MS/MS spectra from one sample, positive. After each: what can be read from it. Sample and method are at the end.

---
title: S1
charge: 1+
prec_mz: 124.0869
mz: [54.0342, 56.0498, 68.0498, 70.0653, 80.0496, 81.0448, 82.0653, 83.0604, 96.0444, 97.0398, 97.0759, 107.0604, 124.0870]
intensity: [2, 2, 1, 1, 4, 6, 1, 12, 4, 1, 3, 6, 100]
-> Ion formula C6H10N3+; adduct and structure open. Retention time: 3.9 min.
Assigned peaks: 54.0342 C3H4N+ (loss of C3H6N2); 56.0498 C3H6N+ (loss of C3H4N2); 68.0498 C4H6N+ (loss of C2H4N2); 70.0653 C4H8N+ (loss of C2H2N2); 80.0496 C5H6N+ (loss of CH4N2); 81.0448 C4H5N2+ (loss of C2H5N); 82.0653 C5H8N+ (loss of CH2N2); 83.0604 C4H7N2+ (loss of C2H3N); 97.0759 C5H9N2+ (loss of HCN); 107.0604 C6H7N2+ (loss of NH3); 124.0870 C6H10N3+ precursor

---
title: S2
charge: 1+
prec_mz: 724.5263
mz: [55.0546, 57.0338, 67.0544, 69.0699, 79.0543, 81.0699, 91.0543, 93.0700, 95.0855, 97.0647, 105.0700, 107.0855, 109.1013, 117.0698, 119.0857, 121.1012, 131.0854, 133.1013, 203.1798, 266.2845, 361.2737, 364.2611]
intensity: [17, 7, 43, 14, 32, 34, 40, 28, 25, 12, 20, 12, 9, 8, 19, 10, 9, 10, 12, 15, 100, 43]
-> Ion formula C41H75NO7P+; adduct and structure open. Class: Glycerophospholipids. Retention time: 3.9 min.
Assigned peaks: 55.0546 C4H7+; 57.0338 C3H5O+; 67.0544 C5H7+; 69.0699 C5H9+; 79.0543 C6H7+; 81.0699 C6H9+; 91.0543 C7H7+; 93.0700 C7H9+; 95.0855 C7H11+; 97.0647 C6H9O+; 105.0700 C8H9+; 107.0855 C8H11+; 109.1013 C8H13+; 117.0698 C9H9+; 119.0857 C9H11+; 121.1012 C9H13+; 131.0854 C10H11+; 133.1013 C10H13+; 203.1798 C15H23+; 266.2845 C18H36N+; 361.2737 C23H37O3+; 364.2611 C18H39NO4P+

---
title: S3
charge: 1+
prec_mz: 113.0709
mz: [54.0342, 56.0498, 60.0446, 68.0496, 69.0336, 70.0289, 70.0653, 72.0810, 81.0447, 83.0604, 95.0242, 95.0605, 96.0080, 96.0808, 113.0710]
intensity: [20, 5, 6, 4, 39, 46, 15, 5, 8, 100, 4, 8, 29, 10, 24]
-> C5H9N2O+; most likely C5H8N2O as [M+H]+. No structure assigned. Retention time: 4.2 min.
Chance of each structure for C5H8N2O [M+H]+: 2H-pyrimidin-1-ylmethanol, OCN1C=CC=NC1, p=0.13; something else, p=0.87
Assigned peaks: 54.0342 C3H4N+ (loss of C2H5NO); 56.0498 C3H6N+ (loss of C2H3NO); 60.0446 C2H6NO+ (loss of C3H3N); 68.0496 C4H6N+ (loss of CH3NO); 69.0336 C4H5O+ (loss of CH4N2); 70.0289 C3H4NO+ (loss of C2H5N); 70.0653 C4H8N+ (loss of HNCO); 81.0447 C4H5N2+ (loss of CH4O); 83.0604 C4H7N2+ (loss of CH2O); 95.0605 C5H7N2+ (loss of H2O); 113.0710 C5H9N2O+ precursor

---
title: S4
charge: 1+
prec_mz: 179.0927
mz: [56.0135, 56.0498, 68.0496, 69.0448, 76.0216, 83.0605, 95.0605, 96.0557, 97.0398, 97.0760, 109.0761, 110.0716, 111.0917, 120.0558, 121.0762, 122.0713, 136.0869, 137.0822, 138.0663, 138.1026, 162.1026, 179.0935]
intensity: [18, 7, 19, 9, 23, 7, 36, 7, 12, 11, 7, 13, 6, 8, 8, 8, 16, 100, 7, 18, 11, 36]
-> Ion formula C8H11N4O+; adduct and structure open. Retention time: 4.0 min.
Assigned peaks: 56.0135 C2H2NO+ (loss of C6H9N3); 56.0498 C3H6N+ (loss of C5H5N3O); 68.0496 C4H6N+ (loss of C4H5N3O); 69.0448 C3H5N2+ (loss of C5H6N2O); 83.0605 C4H7N2+ (loss of C4H4N2O); 95.0605 C5H7N2+ (loss of C3H4N2O); 96.0557 C4H6N3+ (loss of C4H5NO); 97.0398 C4H5N2O+ (loss of C4H6N2); 97.0760 C5H9N2+ (loss of C3H2N2O); 109.0761 C6H9N2+ (loss of C2H2N2O); 110.0716 C5H8N3+ (loss of C3H3NO); 111.0917 C6H11N2+ (loss of C2N2O); 120.0558 C6H6N3+ (loss of C2H5NO); 121.0762 C7H9N2+ (loss of CH2N2O); 122.0713 C6H8N3+ (loss of C2H3NO); 136.0869 C7H10N3+ (loss of HNCO); 137.0822 C6H9N4+ (loss of C2H2O); 138.0663 C6H8N3O+ (loss of C2H3N); 179.0935 C8H11N4O+ precursor

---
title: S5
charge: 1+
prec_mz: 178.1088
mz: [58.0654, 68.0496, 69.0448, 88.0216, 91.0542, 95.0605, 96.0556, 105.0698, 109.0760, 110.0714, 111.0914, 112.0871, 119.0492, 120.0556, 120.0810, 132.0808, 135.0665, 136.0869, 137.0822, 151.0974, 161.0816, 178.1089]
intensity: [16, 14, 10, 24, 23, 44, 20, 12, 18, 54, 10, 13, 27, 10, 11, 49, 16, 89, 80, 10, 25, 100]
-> Ion formula C8H12N5+; adduct and structure open. Retention time: 4.4 min.
Assigned peaks: 58.0654 C3H8N+ (loss of C5H4N4); 68.0496 C4H6N+ (loss of C4H6N4); 69.0448 C3H5N2+ (loss of C5H7N3); 95.0605 C5H7N2+ (loss of C3H5N3); 96.0556 C4H6N3+ (loss of C4H6N2); 109.0760 C6H9N2+ (loss of C2H3N3); 110.0714 C5H8N3+ (loss of C3H4N2); 111.0914 C6H11N2+ (loss of C2HN3); 112.0871 C5H10N3+ (loss of C3H2N2); 120.0556 C6H6N3+ (loss of C2H6N2); 135.0665 C6H7N4+ (loss of C2H5N); 136.0869 C7H10N3+ (loss of CH2N2); 137.0822 C6H9N4+ (loss of C2H3N); 151.0974 C7H11N4+ (loss of HCN); 161.0816 C8H9N4+ (loss of NH3); 178.1089 C8H12N5+ precursor

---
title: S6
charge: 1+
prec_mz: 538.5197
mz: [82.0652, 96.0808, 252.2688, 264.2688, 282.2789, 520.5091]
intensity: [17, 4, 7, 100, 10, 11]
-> Lipid: Cer 18:1;O2/16:0 (C34H67NO3, [M+H]+). Double-bond positions are not determined. Retention time: 4.2 min.
Assigned peaks: 82.0652 C5H8N+; 96.0808 C6H10N+; 252.2688 C17H34N+; 264.2688 C18H34N+; 282.2789 C18H36NO+; 520.5091 C34H66NO2+ (loss of H2O)

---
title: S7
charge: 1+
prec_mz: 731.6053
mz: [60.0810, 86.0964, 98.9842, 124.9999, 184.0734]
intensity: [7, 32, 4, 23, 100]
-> [M+H]+ of SM 36:1;O2, C41H83N2O6P (rule-based lipid annotation). Retention time: 4.1 min.
Assigned peaks: 60.0810 C3H10N+; 86.0964 C5H12N+; 98.9842 H4O4P+; 124.9999 C2H6O4P+; 184.0734 C5H15NO4P+

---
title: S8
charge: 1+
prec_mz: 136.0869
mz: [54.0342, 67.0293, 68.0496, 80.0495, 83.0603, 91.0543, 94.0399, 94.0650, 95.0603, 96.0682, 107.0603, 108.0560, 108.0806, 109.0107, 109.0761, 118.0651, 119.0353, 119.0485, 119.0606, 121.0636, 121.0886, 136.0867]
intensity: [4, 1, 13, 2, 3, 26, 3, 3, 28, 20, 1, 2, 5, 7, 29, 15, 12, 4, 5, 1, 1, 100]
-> Ion formula C7H10N3+; adduct and structure open. Retention time: 3.9 min.
Assigned peaks: 54.0342 C3H4N+ (loss of C4H6N2); 67.0293 C3H3N2+ (loss of C4H7N); 68.0496 C4H6N+ (loss of C3H4N2); 80.0495 C5H6N+ (loss of C2H4N2); 83.0603 C4H7N2+ (loss of C3H3N); 94.0399 C4H4N3+ (loss of C3H6); 94.0650 C6H8N+ (loss of CH2N2); 95.0603 C5H7N2+ (loss of C2H3N); 107.0603 C6H7N2+ (loss of CH3N); 108.0560 C5H6N3+ (loss of C2H4); 109.0761 C6H9N2+ (loss of HCN); 119.0606 C7H7N2+ (loss of NH3); 136.0867 C7H10N3+ precursor

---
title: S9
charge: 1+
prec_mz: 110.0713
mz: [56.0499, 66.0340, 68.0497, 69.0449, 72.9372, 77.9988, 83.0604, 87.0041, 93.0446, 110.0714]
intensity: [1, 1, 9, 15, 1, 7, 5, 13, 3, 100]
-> Ion formula C5H8N3+; adduct and structure open. Retention time: 4.1 min.
Assigned peaks: 56.0499 C3H6N+ (loss of C2H2N2); 66.0340 C4H4N+ (loss of CH4N2); 68.0497 C4H6N+ (loss of CH2N2); 69.0449 C3H5N2+ (loss of C2H3N); 83.0604 C4H7N2+ (loss of HCN); 93.0446 C5H5N2+ (loss of NH3); 110.0714 C5H8N3+ precursor

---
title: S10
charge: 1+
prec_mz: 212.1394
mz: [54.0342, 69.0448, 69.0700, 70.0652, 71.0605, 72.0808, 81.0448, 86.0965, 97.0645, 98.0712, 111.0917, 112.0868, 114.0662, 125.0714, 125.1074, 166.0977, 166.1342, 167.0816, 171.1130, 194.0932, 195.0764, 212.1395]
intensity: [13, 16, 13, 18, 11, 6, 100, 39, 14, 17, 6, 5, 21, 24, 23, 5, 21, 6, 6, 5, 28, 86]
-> C10H18N3O2+; most likely C10H17N3O2 as [M+H]+. No structure assigned. Class: Carboxylic acids and derivatives. Retention time: 4.3 min.
Assigned peaks: 54.0342 C3H4N+ (loss of C7H14N2O2); 69.0448 C3H5N2+ (loss of C7H13NO2); 69.0700 C5H9+ (loss of C5H9N3O2); 70.0652 C4H8N+ (loss of C6H10N2O2); 71.0605 C3H7N2+ (loss of C7H11NO2); 72.0808 C4H10N+ (loss of C6H8N2O2); 81.0448 C4H5N2+ (loss of C6H13NO2); 86.0965 C5H12N+ (loss of C5H6N2O2); 97.0645 C6H9O+ (loss of C4H9N3O); 98.0712 C4H8N3+ (loss of C6H10O2); 111.0917 C6H11N2+ (loss of C4H7NO2); 112.0868 C5H10N3+ (loss of C5H8O2); 114.0662 C4H8N3O+ (loss of C6H10O); 125.0714 C6H9N2O+ (loss of C4H9NO); 125.1074 C7H13N2+ (loss of C3H5NO2); 166.0977 C8H12N3O+ (loss of C2H6O); 166.1342 C9H16N3+ (loss of CH2O2); 167.0816 C8H11N2O2+ (loss of C2H7N); 171.1130 C8H15N2O2+ (loss of C2H3N); 212.1395 C10H18N3O2+ precursor

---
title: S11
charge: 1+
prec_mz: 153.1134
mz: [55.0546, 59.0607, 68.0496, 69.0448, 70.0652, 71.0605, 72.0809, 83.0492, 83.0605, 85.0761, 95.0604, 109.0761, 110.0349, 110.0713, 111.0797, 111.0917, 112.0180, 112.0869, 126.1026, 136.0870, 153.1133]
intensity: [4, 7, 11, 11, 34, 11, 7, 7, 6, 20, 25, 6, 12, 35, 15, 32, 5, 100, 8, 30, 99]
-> Ion formula C7H13N4+; adduct and structure open. Retention time: 4.0 min.
Assigned peaks: 55.0546 C4H7+ (loss of C3H6N4); 59.0607 C2H7N2+ (loss of C5H6N2); 68.0496 C4H6N+ (loss of C3H7N3); 69.0448 C3H5N2+ (loss of C4H8N2); 70.0652 C4H8N+ (loss of C3H5N3); 71.0605 C3H7N2+ (loss of C4H6N2); 72.0809 C4H10N+ (loss of C3H3N3); 83.0605 C4H7N2+ (loss of C3H6N2); 85.0761 C4H9N2+ (loss of C3H4N2); 95.0604 C5H7N2+ (loss of C2H6N2); 109.0761 C6H9N2+ (loss of CH4N2); 110.0713 C5H8N3+ (loss of C2H5N); 111.0917 C6H11N2+ (loss of CH2N2); 112.0869 C5H10N3+ (loss of C2H3N); 126.1026 C6H12N3+ (loss of HCN); 136.0870 C7H10N3+ (loss of NH3); 153.1133 C7H13N4+ precursor

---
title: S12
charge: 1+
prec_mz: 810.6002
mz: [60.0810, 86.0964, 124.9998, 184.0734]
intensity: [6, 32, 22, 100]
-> Fragments are those of a phosphatidylcholine. Mass fits PC 38:4, C46H84NO8P, as [M+H]+. Retention time: 3.9 min.
Assigned peaks: 60.0810 C3H10N+; 86.0964 C5H12N+; 124.9998 C2H6O4P+; 184.0734 C5H15NO4P+

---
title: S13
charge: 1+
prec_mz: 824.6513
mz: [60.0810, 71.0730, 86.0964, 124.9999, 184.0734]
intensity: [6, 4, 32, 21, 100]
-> Lipid: PC O-40:4 (C48H90NO7P, [M+H]+). Sum composition; the individual chains are not resolved. Retention time: 4.0 min.
Assigned peaks: 60.0810 C3H10N+; 86.0964 C5H12N+; 124.9999 C2H6O4P+; 184.0734 C5H15NO4P+

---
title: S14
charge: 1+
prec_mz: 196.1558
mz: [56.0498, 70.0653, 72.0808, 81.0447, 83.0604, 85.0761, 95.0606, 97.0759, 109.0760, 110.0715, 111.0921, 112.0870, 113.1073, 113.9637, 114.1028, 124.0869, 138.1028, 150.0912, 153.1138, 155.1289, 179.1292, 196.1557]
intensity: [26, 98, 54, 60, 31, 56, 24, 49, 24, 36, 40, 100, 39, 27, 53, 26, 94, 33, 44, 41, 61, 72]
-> Ion formula C9H18N5+; adduct and structure open. Retention time: 4.3 min.
Assigned peaks: 56.0498 C3H6N+ (loss of C6H12N4); 70.0653 C4H8N+ (loss of C5H10N4); 72.0808 C4H10N+ (loss of C5H8N4); 81.0447 C4H5N2+ (loss of C5H13N3); 83.0604 C4H7N2+ (loss of C5H11N3); 85.0761 C4H9N2+ (loss of C5H9N3); 95.0606 C5H7N2+ (loss of C4H11N3); 97.0759 C5H9N2+ (loss of C4H9N3); 109.0760 C6H9N2+ (loss of C3H9N3); 110.0715 C5H8N3+ (loss of C4H10N2); 111.0921 C6H11N2+ (loss of C3H7N3); 112.0870 C5H10N3+ (loss of C4H8N2); 113.1073 C6H13N2+ (loss of C3H5N3); 114.1028 C5H12N3+ (loss of C4H6N2); 124.0869 C6H10N3+ (loss of C3H8N2); 138.1028 C7H12N3+ (loss of C2H6N2); 153.1138 C7H13N4+ (loss of C2H5N); 155.1289 C7H15N4+ (loss of C2H3N); 179.1292 C9H15N4+ (loss of NH3); 196.1557 C9H18N5+ precursor

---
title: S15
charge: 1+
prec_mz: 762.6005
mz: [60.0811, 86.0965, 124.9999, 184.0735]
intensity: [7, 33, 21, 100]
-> [M+H]+ of PC 34:0, C42H84NO8P (rule-based lipid annotation). Retention time: 4.3 min.
Assigned peaks: 60.0811 C3H10N+; 86.0965 C5H12N+; 124.9999 C2H6O4P+; 184.0735 C5H15NO4P+

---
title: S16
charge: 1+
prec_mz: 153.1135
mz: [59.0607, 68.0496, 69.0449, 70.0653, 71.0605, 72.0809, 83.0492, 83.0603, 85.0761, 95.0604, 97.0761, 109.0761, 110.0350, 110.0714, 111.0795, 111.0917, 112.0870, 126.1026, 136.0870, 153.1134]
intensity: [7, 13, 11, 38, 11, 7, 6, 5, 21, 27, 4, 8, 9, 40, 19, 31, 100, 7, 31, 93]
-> Ion formula C7H13N4+; adduct and structure open. Retention time: 4.3 min.
Assigned peaks: 59.0607 C2H7N2+ (loss of C5H6N2); 68.0496 C4H6N+ (loss of C3H7N3); 69.0449 C3H5N2+ (loss of C4H8N2); 70.0653 C4H8N+ (loss of C3H5N3); 71.0605 C3H7N2+ (loss of C4H6N2); 72.0809 C4H10N+ (loss of C3H3N3); 83.0603 C4H7N2+ (loss of C3H6N2); 85.0761 C4H9N2+ (loss of C3H4N2); 95.0604 C5H7N2+ (loss of C2H6N2); 97.0761 C5H9N2+ (loss of C2H4N2); 109.0761 C6H9N2+ (loss of CH4N2); 110.0714 C5H8N3+ (loss of C2H5N); 111.0917 C6H11N2+ (loss of CH2N2); 112.0870 C5H10N3+ (loss of C2H3N); 126.1026 C6H12N3+ (loss of HCN); 136.0870 C7H10N3+ (loss of NH3); 153.1134 C7H13N4+ precursor

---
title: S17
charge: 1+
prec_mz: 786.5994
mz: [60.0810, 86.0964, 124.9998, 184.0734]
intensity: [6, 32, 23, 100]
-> PC 36:2, C44H84NO8P, [M+H]+; phosphatidylcholine by its class-specific fragments. Retention time: 3.9 min.
Assigned peaks: 60.0810 C3H10N+; 86.0964 C5H12N+; 124.9998 C2H6O4P+; 184.0734 C5H15NO4P+

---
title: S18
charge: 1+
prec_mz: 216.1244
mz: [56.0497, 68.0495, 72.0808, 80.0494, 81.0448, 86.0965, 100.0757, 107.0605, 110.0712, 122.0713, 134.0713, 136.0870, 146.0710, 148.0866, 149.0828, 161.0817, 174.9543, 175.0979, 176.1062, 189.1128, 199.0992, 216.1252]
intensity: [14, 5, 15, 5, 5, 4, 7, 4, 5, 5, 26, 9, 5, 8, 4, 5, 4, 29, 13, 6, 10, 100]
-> Ion formula C11H14N5+; adduct and structure open. Retention time: 4.1 min.
Assigned peaks: 56.0497 C3H6N+ (loss of C8H8N4); 68.0495 C4H6N+ (loss of C7H8N4); 72.0808 C4H10N+ (loss of C7H4N4); 80.0494 C5H6N+ (loss of C6H8N4); 81.0448 C4H5N2+ (loss of C7H9N3); 107.0605 C6H7N2+ (loss of C5H7N3); 110.0712 C5H8N3+ (loss of C6H6N2); 122.0713 C6H8N3+ (loss of C5H6N2); 134.0713 C7H8N3+ (loss of C4H6N2); 136.0870 C7H10N3+ (loss of C4H4N2); 146.0710 C8H8N3+ (loss of C3H6N2); 148.0866 C8H10N3+ (loss of C3H4N2); 149.0828 C7H9N4+ (loss of C4H5N); 161.0817 C8H9N4+ (loss of C3H5N); 175.0979 C9H11N4+ (loss of C2H3N); 176.1062 C9H12N4+•; 189.1128 C10H13N4+ (loss of HCN); 216.1252 C11H14N5+ precursor

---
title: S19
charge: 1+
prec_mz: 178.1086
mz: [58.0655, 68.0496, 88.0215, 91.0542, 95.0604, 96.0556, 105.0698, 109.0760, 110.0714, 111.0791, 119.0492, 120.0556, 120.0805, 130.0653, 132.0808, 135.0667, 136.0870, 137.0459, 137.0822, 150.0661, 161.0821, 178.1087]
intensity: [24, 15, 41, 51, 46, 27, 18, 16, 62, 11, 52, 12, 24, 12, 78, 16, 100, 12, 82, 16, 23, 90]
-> Ion formula C8H12N5+; adduct and structure open. Retention time: 3.9 min.
Assigned peaks: 58.0655 C3H8N+ (loss of C5H4N4); 68.0496 C4H6N+ (loss of C4H6N4); 95.0604 C5H7N2+ (loss of C3H5N3); 96.0556 C4H6N3+ (loss of C4H6N2); 109.0760 C6H9N2+ (loss of C2H3N3); 110.0714 C5H8N3+ (loss of C3H4N2); 120.0556 C6H6N3+ (loss of C2H6N2); 135.0667 C6H7N4+ (loss of C2H5N); 136.0870 C7H10N3+ (loss of CH2N2); 137.0822 C6H9N4+ (loss of C2H3N); 161.0821 C8H9N4+ (loss of NH3); 178.1087 C8H12N5+ precursor

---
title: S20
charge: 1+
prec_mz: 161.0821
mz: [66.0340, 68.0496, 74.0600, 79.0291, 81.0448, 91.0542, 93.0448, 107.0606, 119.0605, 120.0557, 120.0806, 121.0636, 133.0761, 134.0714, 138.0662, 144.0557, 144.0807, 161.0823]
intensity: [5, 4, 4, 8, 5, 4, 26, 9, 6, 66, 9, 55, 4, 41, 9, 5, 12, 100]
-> Ion formula C8H9N4+; adduct and structure open. Retention time: 3.9 min.
Assigned peaks: 66.0340 C4H4N+ (loss of C4H5N3); 68.0496 C4H6N+ (loss of C4H3N3); 79.0291 C4H3N2+ (loss of C4H6N2); 81.0448 C4H5N2+ (loss of C4H4N2); 93.0448 C5H5N2+ (loss of C3H4N2); 107.0606 C6H7N2+ (loss of C2H2N2); 119.0605 C7H7N2+ (loss of CH2N2); 120.0557 C6H6N3+ (loss of C2H3N); 121.0636 C6H7N3+•; 134.0714 C7H8N3+ (loss of HCN); 144.0557 C8H6N3+ (loss of NH3); 161.0823 C8H9N4+ precursor

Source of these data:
Mass spectrometer: Q Exactive
Sample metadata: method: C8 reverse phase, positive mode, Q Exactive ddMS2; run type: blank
Study: Mice GIMap Small-Intestine Positive
Repository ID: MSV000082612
